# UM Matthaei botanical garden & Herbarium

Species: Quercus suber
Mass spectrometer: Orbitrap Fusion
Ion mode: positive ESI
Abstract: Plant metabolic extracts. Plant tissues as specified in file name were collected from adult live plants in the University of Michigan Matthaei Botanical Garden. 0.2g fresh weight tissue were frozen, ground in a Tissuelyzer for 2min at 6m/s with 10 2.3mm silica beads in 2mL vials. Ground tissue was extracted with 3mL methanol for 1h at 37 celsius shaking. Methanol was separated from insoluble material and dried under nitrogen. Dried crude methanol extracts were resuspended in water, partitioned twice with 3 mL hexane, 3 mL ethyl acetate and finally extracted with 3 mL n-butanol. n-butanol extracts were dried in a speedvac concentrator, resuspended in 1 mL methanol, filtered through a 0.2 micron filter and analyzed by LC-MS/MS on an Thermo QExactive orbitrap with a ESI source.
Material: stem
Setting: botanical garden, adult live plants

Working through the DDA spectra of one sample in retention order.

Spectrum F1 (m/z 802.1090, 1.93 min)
[127.0387, 25] [259.0231, 20] [277.0338, 999][C13H9O7+] [289.0339, 20] [303.0130, 386] [321.0237, 31] [343.0448, 32] [345.0234, 269][C16H9O9+] [385.0538, 23] [465.0657, 25]
Assignment: C34H28NO22+; most likely C34H24O22 as [M+NH4]+. No structure assigned. Likely class: Tannins.
Chance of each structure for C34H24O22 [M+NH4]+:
Pedunculagin, O=C1OCC2OC(O)C3OC(=O)c4cc(O)c(O)c(O)c4-c4c(cc(O)c(O)c4O)C(=O)OC3C2OC(=O)c2cc(O)c(O)c(O)c2-c2c1cc(O)c(O)c2O, p=0.53
Casuariin, O=C1OCC(O)C(C2OC(=O)c3cc(O)c(O)c(O)c3-c3c(O)c(O)c(O)c4c3C(=O)OC2C4O)OC(=O)c2cc(O)c(O)c(O)c2-c2c1cc(O)c(O)c2O, p=0.08
none of these, p=0.39

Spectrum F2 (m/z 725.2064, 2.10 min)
[107.0491, 287][C7H7O+] [139.0389, 206][C7H7O3+] [147.0440, 463][C9H7O2+] [231.0648, 403][C13H11O4+] [255.0642, 226][C15H11O4+] [273.0750, 999][C15H13O5+] [275.0540, 241][C14H11O6+] [285.0761, 284][C16H13O5+] [287.0548, 177][C15H11O6+] [409.0909, 129][C22H17O8+]
Assignment: C36H37O16+; most likely C36H36O16 as [M+H]+. No structure assigned. Likely class: Flavonoids.
Chance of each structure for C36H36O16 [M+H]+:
OCC1OC(OC2Cc3c(O)cc(O)c(C4c5c(O)cc(O)cc5OC(c5ccc(O)cc5)C4O)c3OC2c2ccc(O)c(O)c2)C(O)C(O)C1O, p=0.09
OCC1OC(OC2C(c3ccc(O)cc3)Oc3cc(O)cc(O)c3C2c2c(O)cc(O)c3c2OC(c2ccc(O)c(O)c2)C(O)C3)C(O)C(O)C1O, p=0.04
none of these, p=0.87

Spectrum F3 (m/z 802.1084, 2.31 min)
[109.0284, 21] [277.0337, 999][C13H9O7+] [303.0129, 352] [321.0240, 31] [345.0232, 170][C16H9O9+] [465.0659, 20]
Assignment: C34H28NO22+; most likely C34H24O22 as [M+NH4]+. No structure assigned. Likely class: Tannins.
Chance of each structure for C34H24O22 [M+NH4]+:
Pedunculagin, O=C1OCC2OC(O)C3OC(=O)c4cc(O)c(O)c(O)c4-c4c(cc(O)c(O)c4O)C(=O)OC3C2OC(=O)c2cc(O)c(O)c(O)c2-c2c1cc(O)c(O)c2O, p=0.53
Casuariin, O=C1OCC(O)C(C2OC(=O)c3cc(O)c(O)c(O)c3-c3c(O)c(O)c(O)c4c3C(=O)OC2C4O)OC(=O)c2cc(O)c(O)c(O)c2-c2c1cc(O)c(O)c2O, p=0.08
none of these, p=0.39

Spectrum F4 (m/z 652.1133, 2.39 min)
[112.0258, 22] [153.0179, 151][C7H5O4+] [218.8790, 22] [259.1584, 22] [277.0337, 999][C13H9O7+] [297.0614, 28] [303.0129, 108] [337.1321, 52] [470.0508, 22]
Assignment: C27H26NO18+; most likely C27H22O18 as [M+NH4]+. No structure assigned. Likely class: Tannins.
Chance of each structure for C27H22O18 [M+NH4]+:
Strictinin, O=C(OC1OC2COC(=O)c3cc(O)c(O)c(O)c3-c3c(cc(O)c(O)c3O)C(=O)OC2C(O)C1O)c1cc(O)c(O)c(O)c1, p=0.10
sanguiin h4, O=C(OC1OC(CO)C(O)C2OC(=O)c3cc(O)c(O)c(O)c3-c3c(cc(O)c(O)c3O)C(=O)OC12)c1cc(O)c(O)c(O)c1, p=0.05
O=C(OC1C(O)OC2COC(=O)c3cc(O)c(O)c(O)c3-c3c(cc(O)c(O)c3O)C(=O)OC2C1O)c1cc(O)c(O)c(O)c1, p=0.04
Hippomannin A, O=CC(OC(=O)c1cc(O)c(O)c(O)c1)C(O)C1OC(=O)c2cc(O)c(O)c(O)c2-c2c(cc(O)c(O)c2O)C(=O)OCC1O, p=0.04
none of these, p=0.77

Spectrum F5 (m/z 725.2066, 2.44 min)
[107.0493, 239][C7H7O+] [147.0438, 407][C9H7O2+] [231.0641, 439][C13H11O4+] [255.0647, 136][C15H11O4+] [257.0797, 127][C15H13O4+] [273.0751, 999][C15H13O5+] [275.0553, 175][C14H11O6+] [285.0741, 256] [337.1424, 134][C21H21O4+] [337.1784, 150][C22H25O3+]
Assignment: C36H37O16+; most likely C36H36O16 as [M+H]+. No structure assigned. Likely class: Flavonoids.
Chance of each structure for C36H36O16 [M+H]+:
OCC1OC(OC2Cc3c(O)cc(O)c(C4c5c(O)cc(O)cc5OC(c5ccc(O)cc5)C4O)c3OC2c2ccc(O)c(O)c2)C(O)C(O)C1O, p=0.09
OCC1OC(OC2C(c3ccc(O)cc3)Oc3cc(O)cc(O)c3C2c2c(O)cc(O)c3c2OC(c2ccc(O)c(O)c2)C(O)C3)C(O)C(O)C1O, p=0.04
none of these, p=0.87

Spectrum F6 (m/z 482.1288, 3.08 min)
[123.0440, 547][C7H7O2+] [233.0437, 62][C12H9O5+] [261.0396, 84][C13H9O6+] [267.0492, 123][C12H11O7+] [279.0498, 73][C13H11O7+] [295.0448, 219][C13H11O8+ (loss of C8H13NO4)] [297.0597, 245][C13H13O8+ (loss of C8H11NO4)] [313.0547, 999][C13H13O9+ (loss of C8H11NO3)] [325.0550, 80][C14H13O9+ (loss of C7H11NO3)] [447.0915, 134][C21H19O11+ (loss of H2O + NH3)]
Assignment: C21H24NO12+; most likely C21H20O12 as [M+NH4]+. No structure assigned. Likely class: Flavonoids.

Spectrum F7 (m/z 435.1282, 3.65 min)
[85.0288, 506][C4H5O2+] [107.0493, 999][C7H7O+] [119.0492, 399][C8H7O+] [123.0439, 248][C7H7O2+] [139.0388, 596][C7H7O3+] [151.0388, 288][C8H7O3+] [243.0646, 198][C14H11O4+ (loss of C7H12O6)] [245.0804, 286][C14H13O4+ (loss of C7H10O6)] [257.0804, 503][C15H13O4+ (loss of C6H10O6)] [273.0750, 606][C15H13O5+ (loss of C6H10O5)]
Assignment: Ion formula C21H23O10+; adduct and structure open.

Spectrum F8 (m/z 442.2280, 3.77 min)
[127.0389, 150][C6H7O3+] [153.0910, 127][C9H13O2+] [163.1113, 214][C11H15O+] [181.1222, 792][C11H17O2+] [191.1063, 223][C12H15O2+] [209.1168, 441][C12H17O3+] [227.1274, 999][C12H19O4+] [245.1384, 384][C12H21O5+ (loss of C6H15NO6)] [337.2097, 110] [371.1698, 119][C18H27O8+ (loss of H9NO3)]
Assignment: C18H36NO11+; most likely C18H32O11 as [M+NH4]+. No structure assigned.

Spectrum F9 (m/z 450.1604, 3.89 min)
[73.0289, 618][C3H5O2+] [85.0288, 515][C4H5O2+] [97.0287, 424][C5H5O2+] [115.0390, 365][C5H7O3+] [121.0283, 216][C7H5O2+] [127.0388, 350][C6H7O3+] [133.0493, 506][C5H9O4+] [139.0388, 999][C7H7O3+] [145.0494, 431][C6H9O4+] [283.0807, 150][C13H15O7+ (loss of C5H13NO5)]
Assignment: C18H28NO12+; most likely C18H24O12 as [M+NH4]+. No structure assigned. Likely class: Organooxygen compounds.
Chance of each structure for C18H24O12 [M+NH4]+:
O=C(O)c1ccccc1OC1OC(COC2OCC(O)C(O)C2O)C(O)C(O)C1O (in silico), p=0.05
O=C(O)c1ccc(OC2OC(COC3OCC(O)C(O)C3O)C(O)C(O)C2O)cc1 (in silico), p=0.04
O=C(OC1OC(COC2OCC(O)C(O)C2O)C(O)C(O)C1O)c1ccc(O)cc1 (in silico), p=0.03
O=C(OC1OC(COC2OCC(O)C(O)C2O)C(O)C(O)C1O)c1ccccc1O (in silico), p=0.03
none of these, p=0.85

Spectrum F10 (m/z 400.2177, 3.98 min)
[57.0342, 98][C3H5O+] [69.0341, 120][C4H5O+] [73.0290, 448][C3H5O2+] [85.0288, 800][C4H5O2+] [97.0287, 381][C5H5O2+] [115.0390, 496][C5H7O3+] [127.0388, 375][C6H7O3+] [133.0495, 330][C5H9O4+] [145.0493, 999][C6H9O4+] [163.0597, 400][C6H11O5+]
Assignment: C16H34NO10+; most likely C16H30O10 as [M+NH4]+. No structure assigned.
Chance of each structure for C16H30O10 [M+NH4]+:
CC(C)CCOC1OC(COC2OCC(O)C(O)C2O)C(O)C(O)C1O, p=0.10
CCCCCOC1OC(COC2OCC(O)C(O)C2O)C(O)C(O)C1O (in silico), p=0.08
none of these, p=0.82

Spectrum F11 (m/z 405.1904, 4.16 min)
[131.0491, 45][C9H7O+] [137.0596, 43][C8H9O2+] [151.0750, 44][C9H11O2+] [161.0594, 75][C10H9O2+] [163.0751, 219][C10H11O2+] [167.0700, 999][C9H11O3+] [179.0700, 35] [181.0854, 73][C10H13O3+] [193.0857, 284][C11H13O3+] [355.1535, 49][C21H23O5+ (loss of CH6O2)]
Assignment: Ion formula C22H29O7+; adduct and structure open.

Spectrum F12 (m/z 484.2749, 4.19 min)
[73.0290, 149][C3H5O2+] [81.0703, 758][C6H9+] [85.0288, 229][C4H5O2+] [95.0858, 198][C7H11+] [97.0287, 169][C5H5O2+] [127.0389, 167][C6H7O3+] [133.0495, 282][C5H9O4+] [137.1323, 999][C10H17+] [145.0493, 334][C6H9O4+] [163.0599, 155][C6H11O5+]
Assignment: C21H42NO11+; most likely C21H38O11 as [M+NH4]+. No structure assigned.

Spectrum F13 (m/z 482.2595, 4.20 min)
[85.0288, 493][C4H5O2+] [93.0702, 382][C7H9+] [97.0287, 437][C5H5O2+] [107.0857, 656][C8H11+] [115.0392, 442][C5H7O3+] [127.0389, 384][C6H7O3+] [133.0494, 917][C5H9O4+] [135.1165, 999][C10H15+] [145.0493, 717][C6H9O4+] [259.0807, 451][C11H15O7+]
Assignment: C21H40NO11+; most likely C21H36O11 as [M+NH4]+. No structure assigned. Likely class: Prenol lipids.

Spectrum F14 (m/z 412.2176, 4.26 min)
[69.0340, 159][C4H5O+] [73.0289, 668][C3H5O2+] [83.0860, 512][C6H11+] [85.0288, 889][C4H5O2+] [97.0287, 684][C5H5O2+] [115.0390, 680][C5H7O3+] [127.0389, 478][C6H7O3+] [133.0494, 578][C5H9O4+] [145.0493, 999][C6H9O4+] [163.0598, 362][C6H11O5+]
Assignment: Neutral formula C17H30O10 ([M+NH4]+); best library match 3-Hexenylvicianoside, SMILES CCC=CCCOC1OC(COC2OCC(O)C(O)C2O)C(O)C(O)C1O. Regioisomers cannot be ruled out by MS2.

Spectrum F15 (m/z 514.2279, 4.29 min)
[73.0290, 62][C3H5O2+] [131.0491, 363][C9H7O+] [137.0598, 153][C8H9O2+] [151.0745, 54][C9H11O2+] [163.0750, 999][C10H11O2+] [175.0753, 87][C11H11O2+] [193.0853, 369][C11H13O3+] [299.1270, 69] [317.1368, 165][C18H21O5+ (loss of C6H15NO6)] [341.1124, 90]
Assignment: C24H36NO11+; most likely C24H32O11 as [M+NH4]+. No structure assigned. Likely class: Lignan glycosides.

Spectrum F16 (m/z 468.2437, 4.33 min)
[121.0650, 125][C8H9O+] [127.0389, 186][C6H7O3+] [193.1218, 181][C12H17O2+] [207.1374, 154][C13H19O2+] [211.1323, 292][C12H19O3+] [217.1219, 615][C14H17O2+] [235.1324, 941][C14H19O3+] [253.1429, 999][C14H21O4+] [271.1531, 129][C14H23O5+ (loss of C6H15NO6)] [397.1846, 133][C20H29O8+ (loss of H9NO3)]
Assignment: C20H38NO11+; most likely C20H34O11 as [M+NH4]+. No structure assigned.

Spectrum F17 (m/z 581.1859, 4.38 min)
[107.0493, 987][C7H7O+] [353.1014, 721][C20H17O6+] [383.1125, 609][C21H19O7+ (loss of C6H14O7)] [395.1107, 832] [407.1117, 667] [419.1111, 825][C24H19O7+ (loss of C3H14O7)] [431.1334, 999][C22H23O9+ (loss of C5H10O5)] [449.1231, 686][C25H21O8+ (loss of C2H12O6)] [479.1320, 537][C26H23O9+ (loss of CH10O5)] [497.1447, 568][C26H25O10+ (loss of CH8O4)]
Assignment: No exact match. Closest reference: 1-[2,4,6-Trihydroxy-3,5-bis(beta-D-glucopyranosyl)phenyl]-3-phenyl-1-propanone, O=C(CCc1ccccc1)c1c(O)c(C2OC(CO)C(O)C(O)C2O)c(O)c(C2OC(CO)C(O)C(O)C2O)c1O ([M+H-H2O]+ 565.1916), shifted by +15.9949 (+O). That gives C27H33O14+. The scaffold is a hypothesis.

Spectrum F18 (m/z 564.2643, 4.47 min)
[127.0391, 208][C6H7O3+] [163.1112, 237][C11H15O+] [181.1219, 793][C11H17O2+] [185.1165, 106][C10H17O3+] [191.1062, 259][C12H15O2+] [209.1168, 498][C12H17O3+] [227.1273, 999][C12H19O4+] [245.1377, 305][C12H21O5+] [305.1590, 100][C14H25O7+] [353.1591, 117][C18H25O7+]
Assignment: C25H42NO13+; most likely C25H38O13 as [M+NH4]+. No structure assigned.

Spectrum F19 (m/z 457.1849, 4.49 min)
[111.0442, 306][C6H7O2+] [131.0491, 218][C9H7O+] [137.0595, 365][C8H9O2+] [161.0595, 381][C10H9O2+] [162.0673, 219][C10H10O2+•] [163.0751, 308][C10H11O2+] [285.1117, 450][C17H17O4+ (loss of C8H12O4)] [297.1116, 999][C18H17O4+ (loss of C7H12O4)] [315.1219, 264][C18H19O5+ (loss of C7H10O3)] [323.1272, 196][C20H19O4+ (loss of C5H10O4)]
Assignment: Ion formula C25H29O8+; adduct and structure open.

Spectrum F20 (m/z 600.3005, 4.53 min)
[163.0752, 211][C10H11O2+] [167.0701, 999][C9H11O3+] [177.0907, 67][C11H13O2+] [179.0701, 73][C10H11O3+] [181.0858, 104][C10H13O3+] [193.0856, 308][C11H13O3+] [233.1167, 70][C14H17O3+] [355.1533, 268] [387.1784, 247] [405.1902, 531][C22H29O7+ (loss of C7H17NO5)]
Assignment: C29H46NO12+; most likely C29H42O12 as [M+NH4]+. No structure assigned.

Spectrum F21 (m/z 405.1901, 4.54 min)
[131.0489, 40] [151.0751, 46][C9H11O2+] [161.0594, 64][C10H9O2+] [163.0751, 216][C10H11O2+] [167.0700, 999][C9H11O3+] [179.0700, 37] [181.0856, 68][C10H13O3+] [193.0856, 289][C11H13O3+] [323.1269, 42][C20H19O4+ (loss of C2H10O3)] [355.1531, 56][C21H23O5+ (loss of CH6O2)]
Assignment: Ion formula C22H29O7+; adduct and structure open. Possibly an in-source product of F20.

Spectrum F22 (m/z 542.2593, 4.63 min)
[137.0596, 999][C8H9O2+] [151.0751, 198][C9H11O2+] [163.0751, 794][C10H11O2+] [167.0700, 669][C9H11O3+] [175.0750, 125][C11H11O2+] [179.0700, 122][C10H11O3+] [191.0701, 124][C11H11O3+] [325.1426, 295] [357.1689, 487] [375.1796, 318][C21H27O6+ (loss of C5H13NO5)]
Assignment: C26H40NO11+; most likely C26H36O11 as [M+NH4]+. No structure assigned.

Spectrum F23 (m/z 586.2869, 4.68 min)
[163.0753, 200][C10H11O2+] [167.0701, 999][C9H11O3+] [177.0907, 44][C11H13O2+] [179.0703, 63][C10H11O3+] [181.0858, 142][C10H13O3+] [193.0857, 299][C11H13O3+] [233.1157, 62] [355.1534, 224] [387.1807, 140] [405.1898, 283][C22H29O7+ (loss of C6H15NO5)]
Assignment: C28H44NO12+; most likely C28H40O12 as [M+NH4]+. No structure assigned. Likely class: Lignan glycosides.
Chance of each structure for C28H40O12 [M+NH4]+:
COc1cc(CC(CO)C(COC2OC(C)C(O)C(O)C2O)Cc2cc(OC)c(O)c(OC)c2)cc(OC)c1O, p=0.45
none of these, p=0.55

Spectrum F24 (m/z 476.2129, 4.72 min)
[69.0340, 167][C4H5O+] [73.0289, 999][C3H5O2+] [85.0288, 776][C4H5O2+] [97.0287, 653][C5H5O2+] [115.0391, 635][C5H7O3+] [127.0389, 452][C6H7O3+] [133.0494, 771][C5H9O4+] [145.0493, 713][C6H9O4+] [163.0600, 149][C6H11O5+] [165.0907, 779][C10H13O2+]
Assignment: C21H34NO11+; most likely C21H30O11 as [M+NH4]+. No structure assigned. Likely class: Organooxygen compounds.
Chance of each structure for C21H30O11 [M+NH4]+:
Gein, C=CCc1ccc(OC2OC(COC3OCC(O)C(O)C3O)C(O)C(O)C2O)c(OC)c1, p=0.44
none of these, p=0.56

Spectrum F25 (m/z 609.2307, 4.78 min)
[99.0803, 55][C6H11O+] [217.1340, 61] [230.0480, 59] [277.1038, 147][C13H18NaO5+] [324.0968, 180][C17H17NaO5+•] [355.1147, 999][C18H20NaO6+] [554.3868, 55] [609.2256, 361][C31H38NaO11+ precursor]
Assignment: C31H38NaO11+; most likely C31H38O11 as [M+Na]+. No structure assigned.

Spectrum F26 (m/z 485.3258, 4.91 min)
[161.1322, 257][C12H17+] [185.1323, 226][C14H17+] [187.1478, 291][C14H19+] [199.1479, 237][C15H19+] [201.1635, 242][C15H21+] [203.1429, 292][C14H19O+] [217.1584, 229][C15H21O+] [249.1479, 210] [421.3094, 209][C29H41O2+ (loss of CH2O2 + H2O)] [485.3255, 999][C30H45O5+ precursor]
Assignment: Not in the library, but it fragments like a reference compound (C=C(C)C1CCC2(C(=O)O)CCC3(C)C(CCC4C5(C)CCC(=O)C(C)(C)C5C(O)CC43C)C12) offset by +13.9793 = +O -H2. That gives C30H44O5 ([M+H]+). The scaffold is a hypothesis.

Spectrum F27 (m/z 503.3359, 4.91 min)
[187.1476, 127][C14H19+] [201.1635, 210][C15H21+] [203.1428, 89][C14H19O+] [203.1789, 114][C15H23+] [219.1378, 113][C14H19O2+] [247.1688, 144][C16H23O2+] [421.3093, 110][C29H41O2+ (loss of CH6O4)] [455.3148, 999][C29H43O4+ (loss of CH4O2)] [467.3159, 87][C30H43O4+ (loss of 2 H2O)] [503.3354, 126][C30H47O6+ precursor]
Assignment: Ion formula C30H47O6+; adduct and structure open.

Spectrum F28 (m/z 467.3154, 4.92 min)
[159.1165, 169][C12H15+] [187.1484, 296][C14H19+] [201.1636, 482][C15H21+] [203.1427, 250][C14H19O+] [217.1586, 229][C15H21O+] [247.1688, 183][C16H23O2+] [403.2987, 340][C29H39O+ (loss of CH2O2 + H2O)] [421.3090, 394][C29H41O2+ (loss of CH2O2)] [449.3060, 436][C30H41O3+ (loss of H2O)] [467.3156, 999][C30H43O4+ precursor]
Assignment: Ion formula C30H43O4+; adduct and structure open.

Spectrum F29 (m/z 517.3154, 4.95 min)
[173.1323, 330][C13H17+] [185.1322, 410][C14H17+] [187.1478, 999][C14H19+] [189.1272, 414][C13H17O+] [201.1635, 702][C15H21+] [249.1478, 332][C15H21O3+] [435.2888, 610][C29H39O3+ (loss of CH6O4)] [453.2992, 543][C29H41O4+ (loss of CH2O2 + H2O)] [469.2939, 314][C29H41O5+ (loss of CH4O2)] [517.3140, 345][C30H45O7+ precursor]
Assignment: Ion formula C30H45O7+; adduct and structure open.

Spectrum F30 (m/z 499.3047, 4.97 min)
[173.1322, 475][C13H17+] [185.1322, 515][C14H17+] [187.1477, 931][C14H19+] [189.1272, 609][C13H17O+] [199.1480, 377][C15H19+] [201.1633, 861][C15H21+] [203.1427, 528][C14H19O+] [417.2778, 371][C29H37O2+ (loss of CH6O4)] [435.2884, 999][C29H39O3+ (loss of CH2O2 + H2O)] [453.3000, 745][C29H41O4+ (loss of CH2O2)]
Assignment: Ion formula C30H43O6+; adduct and structure open. Likely class: Prenol lipids.

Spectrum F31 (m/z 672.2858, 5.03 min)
[85.0288, 505][C4H5O2+] [111.0441, 136][C6H7O2+] [127.0387, 143][C6H7O3+] [129.0546, 134][C6H9O3+] [131.0490, 314][C9H7O+] [137.0594, 195][C8H9O2+] [145.0492, 213][C6H9O4+] [163.0750, 999][C10H11O2+] [193.0857, 269][C11H13O3+] [317.1379, 183][C18H21O5+]
Assignment: C31H46NO15+; most likely C31H42O15 as [M+NH4]+. No structure assigned.

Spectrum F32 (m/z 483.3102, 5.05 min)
[119.0855, 362][C9H11+] [173.1321, 261][C13H17+] [187.1476, 449][C14H19+] [203.1435, 270][C14H19O+] [231.1381, 284][C15H19O2+] [233.1529, 266][C15H21O2+] [419.2947, 495][C29H39O2+ (loss of CH2O2 + H2O)] [437.3063, 303] [465.2992, 501][C30H41O4+ (loss of H2O)] [483.3101, 999][C30H43O5+ precursor]
Assignment: Ion formula C30H43O5+; adduct and structure open.

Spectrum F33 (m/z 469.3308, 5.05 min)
[119.0855, 424][C9H11+] [173.1322, 380][C13H17+] [187.1478, 999][C14H19+] [189.1634, 363][C14H21+] [199.1478, 519][C15H19+] [201.1633, 746][C15H21+] [205.1583, 876][C14H21O+] [405.3143, 789][C29H41O+ (loss of CH2O2 + H2O)] [423.3250, 531] [469.3313, 394][C30H45O4+ precursor]
Assignment: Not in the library, but it fragments like a known compound (C=C(C)C1CCC2(C(=O)O)CCC3(C)C(CCC4C5(C)CCC(=O)C(C)(C)C5C(O)CC43C)C12) offset by -2.0157 = -H2. So [M+H]+ of C30H44O4. Suggests two fewer hydrogens (one more ring or double bond). The formula is firmer than the structure.

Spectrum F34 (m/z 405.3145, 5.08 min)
[95.0858, 105][C7H11+] [173.1324, 147][C13H17+] [175.1479, 92][C13H19+] [185.1322, 324][C14H17+] [187.1478, 479][C14H19+] [199.1478, 183][C15H19+] [201.1635, 142][C15H21+] [213.1635, 105][C16H21+ (loss of C13H20O)] [387.3036, 139][C29H39+ (loss of H2O)] [405.3145, 999][C29H41O+ precursor]
Assignment: Best ion formula, uncertain: C29H41O+.

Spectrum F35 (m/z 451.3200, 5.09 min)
[119.0857, 298][C9H11+] [173.1321, 321][C13H17+] [175.1478, 306][C13H19+] [187.1480, 764][C14H19+] [199.1479, 373][C15H19+] [201.1635, 674][C15H21+] [205.1580, 328][C14H21O+] [405.3144, 999][C29H41O+ (loss of CH2O2)] [433.3097, 287][C30H41O2+ (loss of H2O)] [451.3203, 982][C30H43O3+ precursor]
Assignment: Ion formula C30H43O3+; adduct and structure open. Likely class: Prenol lipids.

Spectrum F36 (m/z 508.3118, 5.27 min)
[127.0391, 114][C6H7O3+] [149.1324, 176][C11H17+] [159.1169, 125][C12H15+] [177.1278, 119][C12H17O+] [195.1376, 759][C12H19O2+] [213.1480, 489][C12H21O3+] [257.1895, 154][C18H25O+] [275.2000, 999][C18H27O2+] [293.2109, 251] [339.1805, 115]
Assignment: C24H46NO10+; most likely C24H42O10 as [M+NH4]+. No structure assigned.

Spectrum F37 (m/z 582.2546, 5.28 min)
[183.0655, 69][C9H11O4+] [217.0855, 43][C13H13O3+] [219.1013, 105][C13H15O3+] [231.1017, 44][C14H15O3+] [233.1169, 246][C14H17O3+] [337.1076, 41] [369.1355, 77] [401.1588, 999][C22H25O7+ (loss of C6H15NO5)] [403.1752, 54][C22H27O7+ (loss of C6H13NO5)] [419.1714, 80]
Assignment: C28H40NO12+; most likely C28H36O12 as [M+NH4]+. No structure assigned.

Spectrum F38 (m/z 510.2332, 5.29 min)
[71.0497, 572][C4H7O+] [85.0288, 944][C4H5O2+] [129.0544, 513][C6H9O3+] [131.0490, 360][C9H7O+] [137.0592, 202][C8H9O2+] [147.0644, 175][C6H11O4+] [163.0751, 999][C10H11O2+] [164.0918, 135][C6H14NO4+] [193.0853, 319][C11H13O3+] [317.1384, 164][C18H21O5+ (loss of C7H15NO5)]
Assignment: C25H36NO10+; most likely C25H32O10 as [M+NH4]+. No structure assigned.
Chance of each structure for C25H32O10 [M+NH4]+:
Massonianoside B, COc1cc(C2Oc3c(O)cc(CCCO)cc3C2CO)ccc1OC1OC(C)C(O)C(O)C1O, p=0.16
COc1cc(C2Oc3cc(CCCO)ccc3OC2COC2OC(C)C(O)C(O)C2O)ccc1O, p=0.05
none of these, p=0.79
